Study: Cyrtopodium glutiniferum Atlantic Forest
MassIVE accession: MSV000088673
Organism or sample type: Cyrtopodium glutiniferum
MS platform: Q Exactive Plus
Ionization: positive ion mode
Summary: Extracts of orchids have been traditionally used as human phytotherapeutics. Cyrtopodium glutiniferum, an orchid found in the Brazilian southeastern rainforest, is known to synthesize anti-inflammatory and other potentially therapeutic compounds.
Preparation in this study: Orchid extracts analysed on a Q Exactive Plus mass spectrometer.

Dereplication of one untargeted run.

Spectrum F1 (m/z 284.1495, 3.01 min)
266.139	100 (C14H20NO4+ (H2O lost))
105.070	80 (C8H9+)
284.150	23 (C14H22NO5+ (precursor))
134.097	23 (C9H12N+)
267.142	21
248.129	10 (C14H18NO3+ (2 H2O lost))
106.074	9
135.100	3
249.131	2
122.097	2
164.107	2
97.029	1
146.097	1
127.039	1
85.029	1
79.055	1
206.118	1
Likely formula C14H21NO5 ([M+H]+, ion C14H22NO5+). (p = 1.00).
Chance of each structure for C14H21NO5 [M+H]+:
  3,4,5,6-tetrahydroxy-2-(2-phenylethylamino)hexanal, O=CC(NCCc1ccccc1)C(O)C(O)C(O)CO (11%)
  OCC1OC(O)(CNCCc2ccccc2)C(O)C1O (in silico) (5%)
  OC1COC(O)(CNCCc2ccccc2)C(O)C1O (in silico) (5%)
  OCC1(O)OC(CNCCc2ccccc2)C(O)C1O (3%)
  other (76%)

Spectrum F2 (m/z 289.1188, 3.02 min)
271.108	100 (C15H15N2O3+ (H2O lost))
289.119	79 (C15H17N2O4+ (precursor))
107.050	73 (C7H7O+)
272.111	25
123.044	22 (C7H7O2+)
225.102	22 (C14H13N2O+ (CH2O2 + H2O lost))
165.066	22 (C8H9N2O2+)
107.061	20 (C6H7N2+)
119.061	18 (C7H7N2+)
86.097	17 (C5H12N+)
165.054	14 (C9H9O3+)
127.039	13 (C6H7O3+)
272.186	11
108.053	10
272.148	10
147.045	8 (C9H7O2+)
121.076	6 (C7H9N2+)
85.029	6 (C4H5O2+)
97.029	6 (C5H5O2+)
230.139	5
81.034	5 (C5H5O+)
111.045	5 (C6H7O2+)
70.066	5 (C4H8N+)
168.102	4 (C9H14NO2+)
100.076	4 (C5H10NO+)
137.060	4 (C8H9O2+)
84.081	4
62.061	4
Likely formula C15H16N2O4 ([M+H]+, ion C15H17N2O4+). Likely class: Carboxylic acids and derivatives. (p = 0.94)

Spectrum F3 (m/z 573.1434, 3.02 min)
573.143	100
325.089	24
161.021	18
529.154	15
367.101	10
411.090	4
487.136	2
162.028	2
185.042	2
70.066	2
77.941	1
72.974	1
No confident match or formula.
